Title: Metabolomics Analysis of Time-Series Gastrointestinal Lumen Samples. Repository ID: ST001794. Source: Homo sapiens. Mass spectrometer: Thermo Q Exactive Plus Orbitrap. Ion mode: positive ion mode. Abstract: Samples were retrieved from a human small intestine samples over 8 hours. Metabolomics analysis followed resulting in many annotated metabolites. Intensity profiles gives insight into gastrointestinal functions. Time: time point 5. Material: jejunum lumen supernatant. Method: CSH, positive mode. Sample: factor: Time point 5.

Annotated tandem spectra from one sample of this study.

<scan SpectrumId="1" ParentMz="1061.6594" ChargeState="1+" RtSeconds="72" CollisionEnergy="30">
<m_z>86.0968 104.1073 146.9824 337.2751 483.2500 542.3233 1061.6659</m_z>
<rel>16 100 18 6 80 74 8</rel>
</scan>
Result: The ion is C52H100N2NaO14P2+. Confidence 0.91.
Peak formulas, by exact mass: 86.0968 = C5H12N+; 104.1073 = C5H14NO+; 146.9824 = C2H5NaO4P+; 1061.6659 = C52H100N2NaO14P2+ precursor

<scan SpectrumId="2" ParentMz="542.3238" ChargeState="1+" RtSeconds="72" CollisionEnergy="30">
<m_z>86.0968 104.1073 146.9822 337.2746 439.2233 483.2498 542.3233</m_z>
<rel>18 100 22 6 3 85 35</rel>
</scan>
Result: The ion is C26H50NNaO7P+. Likely class: Glycerophospholipids. Confidence 0.99.
Peak formulas, by exact mass: 86.0968 = C5H12N+; 104.1073 = C5H14NO+; 146.9822 = C2H5NaO4P+; 337.2746 = C21H37O3+; 483.2498 = C23H41NaO7P+ loss of C3H9N; 542.3233 = C26H50NNaO7P+ precursor

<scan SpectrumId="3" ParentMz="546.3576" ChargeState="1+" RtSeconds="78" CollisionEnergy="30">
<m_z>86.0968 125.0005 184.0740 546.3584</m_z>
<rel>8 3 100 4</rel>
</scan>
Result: The ion is C28H53NO7P+. Confidence 0.99.
Peak formulas, by exact mass: 86.0968 = C5H12N+; 184.0740 = C5H15NO4P+; 546.3584 = C28H53NO7P+ precursor

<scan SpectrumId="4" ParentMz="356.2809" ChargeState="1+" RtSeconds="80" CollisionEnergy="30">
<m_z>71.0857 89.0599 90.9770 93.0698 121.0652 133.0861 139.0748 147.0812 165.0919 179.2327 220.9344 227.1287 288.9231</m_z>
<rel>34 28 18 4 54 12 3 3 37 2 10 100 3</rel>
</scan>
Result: The ion is C20H38NO4+. Confidence 1.00.
Peak formulas, by exact mass: 71.0857 = C5H11+; 121.0652 = C8H9O+; 165.0919 = C10H13O2+; 227.1287 = C12H19O4+

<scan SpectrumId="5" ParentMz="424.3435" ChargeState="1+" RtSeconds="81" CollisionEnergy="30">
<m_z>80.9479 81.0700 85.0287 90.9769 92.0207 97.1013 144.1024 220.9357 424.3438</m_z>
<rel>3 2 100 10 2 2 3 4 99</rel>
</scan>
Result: The ion is C25H46NO4+. Confidence 1.00.
Peak formulas, by exact mass: 85.0287 = C4H5O2+; 424.3438 = C25H46NO4+ precursor

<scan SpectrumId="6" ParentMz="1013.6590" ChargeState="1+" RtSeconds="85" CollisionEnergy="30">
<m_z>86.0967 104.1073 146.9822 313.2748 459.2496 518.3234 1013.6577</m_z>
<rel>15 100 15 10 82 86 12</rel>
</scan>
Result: The ion is C48H100N2NaO14P2+. Confidence 0.99.
Peak formulas, by exact mass: 86.0967 = C5H12N+; 104.1073 = C5H14NO+; 146.9822 = C2H5NaO4P+; 518.3234 = C24H50NNaO7P+; 1013.6577 = C48H100N2NaO14P2+ precursor

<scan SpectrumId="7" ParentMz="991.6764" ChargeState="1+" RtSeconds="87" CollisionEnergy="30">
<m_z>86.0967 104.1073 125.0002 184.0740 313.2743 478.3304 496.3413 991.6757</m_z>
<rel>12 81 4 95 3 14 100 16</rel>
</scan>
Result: The ion is C48H101N2O14P2+. Confidence 0.98.
Peak formulas, by exact mass: 86.0967 = C5H12N+; 104.1073 = C5H14NO+; 184.0740 = C5H15NO4P+; 478.3304 = C24H49NO6P+; 496.3413 = C24H51NO7P+; 991.6757 = C48H101N2O14P2+ precursor

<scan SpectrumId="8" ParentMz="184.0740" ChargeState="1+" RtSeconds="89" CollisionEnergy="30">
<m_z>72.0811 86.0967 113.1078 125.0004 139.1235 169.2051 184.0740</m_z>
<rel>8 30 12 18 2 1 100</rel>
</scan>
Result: The ion is C5H15NO4P+. May be an in-source fragment. Confidence 1.00.
Peak formulas, by exact mass: 72.0811 = C4H10N+; 86.0967 = C5H12N+ loss of H3PO4; 125.0004 = C2H6O4P+ loss of C3H9N; 184.0740 = C5H15NO4P+ precursor

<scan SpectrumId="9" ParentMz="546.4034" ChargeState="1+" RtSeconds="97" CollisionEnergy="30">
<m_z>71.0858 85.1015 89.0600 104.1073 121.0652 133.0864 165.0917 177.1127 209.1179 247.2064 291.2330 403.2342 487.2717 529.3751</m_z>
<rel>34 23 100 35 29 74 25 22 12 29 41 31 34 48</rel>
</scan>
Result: The ion is C29H56NO8+. Likely class: Benzene and substituted derivatives. Confidence 1.00.
Peak formulas, by exact mass: 71.0858 = C5H11+; 85.1015 = C6H13+; 121.0652 = C8H9O+; 165.0917 = C10H13O2+; 209.1179 = C12H17O3+; 247.2064 = C17H27O+; 291.2330 = C19H31O2+; 403.2342 = C20H35O8+; 529.3751 = C29H53O8+ loss of NH3

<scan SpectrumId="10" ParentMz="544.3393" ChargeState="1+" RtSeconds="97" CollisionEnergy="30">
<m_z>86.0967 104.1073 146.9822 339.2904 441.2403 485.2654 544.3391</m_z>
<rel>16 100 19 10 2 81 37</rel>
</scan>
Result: [M+Na]+ of LPC 18:1, C26H52NO7P; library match, given at the level the spectrum supports.
Peak formulas, by exact mass: 86.0967 = C5H12N+; 104.1073 = C5H14NO+; 146.9822 = C2H5NaO4P+; 339.2904 = C21H39O3+; 441.2403 = C21H39NaO6P+; 544.3391 = C26H52NNaO7P+ precursor

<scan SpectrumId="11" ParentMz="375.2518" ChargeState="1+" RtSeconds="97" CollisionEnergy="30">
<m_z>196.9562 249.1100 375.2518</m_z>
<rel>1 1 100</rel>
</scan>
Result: C21H36NaO4+; most likely C21H36O4 as [M+Na]+. No structure assigned. This ion alone may not settle the call. Confidence 0.93.
Peak formulas, by exact mass: 249.1100 = C12H18NaO4+; 375.2518 = C21H36NaO4+ precursor

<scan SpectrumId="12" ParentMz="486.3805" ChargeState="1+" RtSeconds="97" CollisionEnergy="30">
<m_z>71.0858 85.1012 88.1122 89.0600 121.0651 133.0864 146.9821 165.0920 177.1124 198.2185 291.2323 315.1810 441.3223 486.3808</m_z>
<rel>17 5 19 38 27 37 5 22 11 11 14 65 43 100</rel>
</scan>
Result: The ion is C27H52NO6+. Confidence 0.94.
Peak formulas, by exact mass: 71.0858 = C5H11+; 85.1012 = C6H13+; 121.0651 = C8H9O+; 165.0920 = C10H13O2+; 315.1810 = C16H27O6+; 441.3223 = C25H45O6+ loss of C2H7N; 486.3808 = C27H52NO6+ precursor

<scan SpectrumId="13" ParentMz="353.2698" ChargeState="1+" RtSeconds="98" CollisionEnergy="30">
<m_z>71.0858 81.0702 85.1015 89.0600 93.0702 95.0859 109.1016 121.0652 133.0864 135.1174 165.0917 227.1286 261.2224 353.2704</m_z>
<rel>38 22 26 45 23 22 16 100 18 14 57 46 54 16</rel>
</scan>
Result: C21H37O4+; most likely C21H36O4 as [M+H]+. No structure assigned. Confidence 0.94.
Ranked candidates for C21H36O4 [M+H]+: 0.19 2-[2-[2-(4-nonylphenoxy)ethoxy]ethoxy]ethanol, CCCCCCCCCc1ccc(OCCOCCOCCO)cc1; 0.07 CCCCCCC(C)(C)c1ccc(OCCOCCOCCO)cc1; 0.74 not listed
Peak formulas, by exact mass: 71.0858 = C5H11+; 81.0702 = C6H9+; 85.1015 = C6H13+; 93.0702 = C7H9+; 95.0859 = C7H11+; 109.1016 = C8H13+; 121.0652 = C8H9O+; 135.1174 = C10H15+; 165.0917 = C10H13O2+; 227.1286 = C12H19O4+; 261.2224 = C18H29O+ loss of C3H8O3; 353.2704 = C21H37O4+ precursor

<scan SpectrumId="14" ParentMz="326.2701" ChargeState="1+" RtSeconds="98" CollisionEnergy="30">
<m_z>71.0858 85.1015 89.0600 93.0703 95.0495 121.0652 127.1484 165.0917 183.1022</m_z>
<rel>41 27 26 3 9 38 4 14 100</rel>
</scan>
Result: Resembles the [M+NH4]+ spectrum of MG 18:3 (m/z 370.2952); the precursor differs by -C2H4O. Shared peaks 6, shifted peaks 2. Formula C19H32O3, [M+NH4]+. The formula is firmer than the structure.
Peak formulas, by exact mass: 71.0858 = C5H11+; 85.1015 = C6H13+; 93.0703 = C7H9+; 95.0495 = C6H7O+; 121.0652 = C8H9O+; 165.0917 = C10H13O2+; 183.1022 = C10H15O3+

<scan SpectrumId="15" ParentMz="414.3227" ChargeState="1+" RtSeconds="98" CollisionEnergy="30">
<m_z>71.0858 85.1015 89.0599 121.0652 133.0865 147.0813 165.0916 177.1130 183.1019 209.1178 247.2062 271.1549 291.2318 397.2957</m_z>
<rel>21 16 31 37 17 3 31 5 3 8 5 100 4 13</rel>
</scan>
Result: The ion is C23H44NO5+. Confidence 1.00.
Peak formulas, by exact mass: 71.0858 = C5H11+; 85.1015 = C6H13+; 121.0652 = C8H9O+; 165.0916 = C10H13O2+; 209.1178 = C12H17O3+; 271.1549 = C14H23O5+; 397.2957 = C23H41O5+ loss of NH3

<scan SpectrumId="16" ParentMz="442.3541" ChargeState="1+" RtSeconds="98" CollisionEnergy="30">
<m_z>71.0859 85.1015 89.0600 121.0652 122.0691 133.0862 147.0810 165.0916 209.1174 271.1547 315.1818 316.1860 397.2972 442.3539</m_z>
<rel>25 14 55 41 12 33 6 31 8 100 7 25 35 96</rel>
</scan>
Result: The ion is C25H48NO5+. Confidence 0.96.
Peak formulas, by exact mass: 71.0859 = C5H11+; 85.1015 = C6H13+; 121.0652 = C8H9O+; 147.0810 = C10H11O+; 165.0916 = C10H13O2+; 209.1174 = C12H17O3+; 271.1547 = C14H23O5+; 397.2972 = C23H41O5+ loss of C2H7N; 442.3539 = C25H48NO5+ precursor

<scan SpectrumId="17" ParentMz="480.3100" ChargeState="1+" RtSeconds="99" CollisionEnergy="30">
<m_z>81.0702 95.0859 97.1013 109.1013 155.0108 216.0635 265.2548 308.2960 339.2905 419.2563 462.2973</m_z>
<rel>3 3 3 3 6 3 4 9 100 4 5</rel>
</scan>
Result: The ion is C25H47KNO5+. This ion alone may not settle the call. Confidence 0.94.
Peak formulas, by exact mass: 155.0108 = C5H8KO3+; 308.2960 = C20H38NO+; 339.2905 = C21H39O3+

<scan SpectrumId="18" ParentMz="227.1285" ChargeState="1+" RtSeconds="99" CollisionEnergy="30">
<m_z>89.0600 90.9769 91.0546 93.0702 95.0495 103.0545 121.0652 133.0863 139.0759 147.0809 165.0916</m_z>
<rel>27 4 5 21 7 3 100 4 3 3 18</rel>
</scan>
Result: The ion is C12H19O4+. Confidence 1.00.
Peak formulas, by exact mass: 89.0600 = C4H9O2+; 91.0546 = C7H7+; 93.0702 = C7H9+; 95.0495 = C6H7O+; 121.0652 = C8H9O+; 165.0916 = C10H13O2+ loss of C2H6O2

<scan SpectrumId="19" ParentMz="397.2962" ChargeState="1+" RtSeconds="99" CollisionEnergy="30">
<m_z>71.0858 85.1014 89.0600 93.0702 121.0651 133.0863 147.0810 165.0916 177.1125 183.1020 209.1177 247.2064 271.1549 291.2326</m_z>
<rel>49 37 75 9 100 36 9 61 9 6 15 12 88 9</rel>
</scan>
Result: The ion is C23H41O5+. Confidence 1.00.
Peak formulas, by exact mass: 71.0858 = C5H11+; 85.1014 = C6H13+; 93.0702 = C7H9+; 121.0651 = C8H9O+; 147.0810 = C10H11O+; 165.0916 = C10H13O2+; 183.1020 = C10H15O3+; 209.1177 = C12H17O3+; 247.2064 = C17H27O+; 271.1549 = C14H23O5+; 291.2326 = C19H31O2+

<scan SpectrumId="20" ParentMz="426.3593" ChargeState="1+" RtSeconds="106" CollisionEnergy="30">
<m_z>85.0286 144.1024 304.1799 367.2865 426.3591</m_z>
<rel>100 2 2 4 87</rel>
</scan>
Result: Level 3: CAR 18:1 | C25H47NO4 | [M+H]+. The chain is known only by its carbons and double bonds.
Peak formulas, by exact mass: 85.0286 = C4H5O2+; 367.2865 = C22H39O4+ loss of C3H9N; 426.3591 = C25H48NO4+ precursor

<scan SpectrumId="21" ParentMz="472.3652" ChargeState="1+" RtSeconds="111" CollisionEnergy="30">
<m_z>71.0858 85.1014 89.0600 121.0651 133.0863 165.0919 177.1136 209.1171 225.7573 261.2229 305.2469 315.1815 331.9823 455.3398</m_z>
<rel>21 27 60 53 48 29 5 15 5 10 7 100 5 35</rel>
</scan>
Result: C26H50NO6+; most likely C26H46O6 as [M+NH4]+. No structure assigned. Confidence 1.00.
Ranked candidates for C26H46O6 [M+NH4]+: 0.07 CCCCCCCC(C)(C)c1ccc(OCCOCCOCCOCCOCCO)cc1 (in silico); 0.06 CCCCCCCCCCc1ccc(OCCOCCOCCOCCOCCO)cc1 (in silico); 0.87 not listed
Peak formulas, by exact mass: 71.0858 = C5H11+; 85.1014 = C6H13+; 121.0651 = C8H9O+; 165.0919 = C10H13O2+; 209.1171 = C12H17O3+; 315.1815 = C16H27O6+

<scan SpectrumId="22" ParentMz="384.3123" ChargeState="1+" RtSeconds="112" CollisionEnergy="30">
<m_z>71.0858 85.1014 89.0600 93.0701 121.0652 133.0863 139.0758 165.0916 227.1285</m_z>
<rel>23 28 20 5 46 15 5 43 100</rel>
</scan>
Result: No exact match. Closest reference: MG 18:3 ([M+NH4]+ 370.2952), shifted by +14.0157 (+CH2). (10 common, 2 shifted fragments) Ion C22H42NO4+, neutral C22H38O4. Most simply one more CH2 (methylated form or homolog), position undetermined. The formula is firmer than the structure.
Peak formulas, by exact mass: 71.0858 = C5H11+; 85.1014 = C6H13+; 93.0701 = C7H9+; 121.0652 = C8H9O+; 139.0758 = C8H11O2+; 165.0916 = C10H13O2+; 227.1285 = C12H19O4+

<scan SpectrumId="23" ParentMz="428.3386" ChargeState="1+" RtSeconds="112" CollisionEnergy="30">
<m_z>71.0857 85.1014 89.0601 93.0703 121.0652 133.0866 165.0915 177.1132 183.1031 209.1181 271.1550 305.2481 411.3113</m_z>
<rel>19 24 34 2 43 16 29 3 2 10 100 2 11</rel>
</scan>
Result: C24H46NO5+; most likely C24H42O5 as [M+NH4]+. No structure assigned. Confidence 1.00.
Peak formulas, by exact mass: 71.0857 = C5H11+; 85.1014 = C6H13+; 121.0652 = C8H9O+; 165.0915 = C10H13O2+; 209.1181 = C12H17O3+; 271.1550 = C14H23O5+; 411.3113 = C24H43O5+ loss of NH3

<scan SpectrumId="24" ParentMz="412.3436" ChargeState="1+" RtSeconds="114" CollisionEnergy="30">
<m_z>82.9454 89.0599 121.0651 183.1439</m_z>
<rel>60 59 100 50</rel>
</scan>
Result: The ion is C24H46NO4+. Confidence 0.93.
Peak formulas, by exact mass: 121.0651 = C8H9O+

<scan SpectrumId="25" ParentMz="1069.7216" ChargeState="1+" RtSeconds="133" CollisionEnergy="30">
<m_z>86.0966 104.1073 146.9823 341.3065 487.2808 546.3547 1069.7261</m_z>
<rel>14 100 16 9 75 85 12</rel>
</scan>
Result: The ion is C52H108N2NaO14P2+. Confidence 0.99.
Peak formulas, by exact mass: 86.0966 = C5H12N+; 104.1073 = C5H14NO+; 146.9823 = C2H5NaO4P+; 1069.7261 = C52H108N2NaO14P2+ precursor

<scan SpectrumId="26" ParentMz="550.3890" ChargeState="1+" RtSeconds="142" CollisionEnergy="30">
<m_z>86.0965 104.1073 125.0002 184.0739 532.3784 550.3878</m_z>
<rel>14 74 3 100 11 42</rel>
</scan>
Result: Fragments are those of a lysophosphatidylcholine. Mass fits LPC 20:1, C28H56NO7P, as [M+H]+. Double-bond position and branching are not determined.
Peak formulas, by exact mass: 86.0965 = C5H12N+; 104.1073 = C5H14NO+; 184.0739 = C5H15NO4P+; 532.3784 = C28H55NO6P+ loss of H2O; 550.3878 = C28H57NO7P+ precursor

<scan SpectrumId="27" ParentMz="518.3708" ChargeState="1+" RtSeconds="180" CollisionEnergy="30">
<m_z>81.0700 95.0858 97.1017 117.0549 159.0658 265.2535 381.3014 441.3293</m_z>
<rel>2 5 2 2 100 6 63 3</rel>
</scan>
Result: The ion is C27H52NO8+. Confidence 1.00.
Peak formulas, by exact mass: 95.0858 = C7H11+; 159.0658 = C7H11O4+; 265.2535 = C18H33O+; 381.3014 = C23H41O4+

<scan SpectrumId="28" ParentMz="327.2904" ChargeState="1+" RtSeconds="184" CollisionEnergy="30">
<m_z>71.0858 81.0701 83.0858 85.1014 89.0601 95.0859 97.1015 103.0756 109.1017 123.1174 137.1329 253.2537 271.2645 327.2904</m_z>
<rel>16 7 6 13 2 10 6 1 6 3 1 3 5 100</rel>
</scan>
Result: The ion is C20H39O3+. Likely class: Glycerolipids. Confidence 0.99.
Peak formulas, by exact mass: 71.0858 = C5H11+; 81.0701 = C6H9+; 83.0858 = C6H11+; 85.1014 = C6H13+; 95.0859 = C7H11+; 97.1015 = C7H13+; 103.0756 = C5H11O2+; 109.1017 = C8H13+; 123.1174 = C9H15+; 137.1329 = C10H17+; 253.2537 = C17H33O+ loss of C3H6O2; 271.2645 = C17H35O2+ loss of C3H4O; 327.2904 = C20H39O3+ precursor

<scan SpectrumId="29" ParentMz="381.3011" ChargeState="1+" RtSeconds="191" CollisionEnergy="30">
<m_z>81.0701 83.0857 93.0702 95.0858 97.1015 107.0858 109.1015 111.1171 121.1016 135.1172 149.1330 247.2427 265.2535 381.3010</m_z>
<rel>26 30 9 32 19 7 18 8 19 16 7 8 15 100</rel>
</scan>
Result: The ion is C23H41O4+. Confidence 1.00.
Peak formulas, by exact mass: 81.0701 = C6H9+; 83.0857 = C6H11+; 93.0702 = C7H9+; 95.0858 = C7H11+; 97.1015 = C7H13+; 107.0858 = C8H11+; 109.1015 = C8H13+; 111.1171 = C8H15+; 121.1016 = C9H13+; 135.1172 = C10H15+; 149.1330 = C11H17+; 247.2427 = C18H31+; 265.2535 = C18H33O+; 381.3010 = C23H41O4+ precursor

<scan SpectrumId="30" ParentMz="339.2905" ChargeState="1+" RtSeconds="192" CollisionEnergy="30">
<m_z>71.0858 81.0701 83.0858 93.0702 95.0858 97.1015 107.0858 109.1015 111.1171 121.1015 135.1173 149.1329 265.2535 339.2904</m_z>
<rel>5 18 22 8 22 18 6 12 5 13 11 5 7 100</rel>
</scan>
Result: The ion is C21H39O3+. May be an in-source fragment. Confidence 1.00.
Peak formulas, by exact mass: 71.0858 = C5H11+; 81.0701 = C6H9+; 83.0858 = C6H11+; 93.0702 = C7H9+; 95.0858 = C7H11+; 97.1015 = C7H13+; 107.0858 = C8H11+; 109.1015 = C8H13+; 111.1171 = C8H15+; 121.1015 = C9H13+; 135.1173 = C10H15+; 149.1329 = C11H17+; 265.2535 = C18H33O+ loss of C3H6O2; 339.2904 = C21H39O3+ precursor
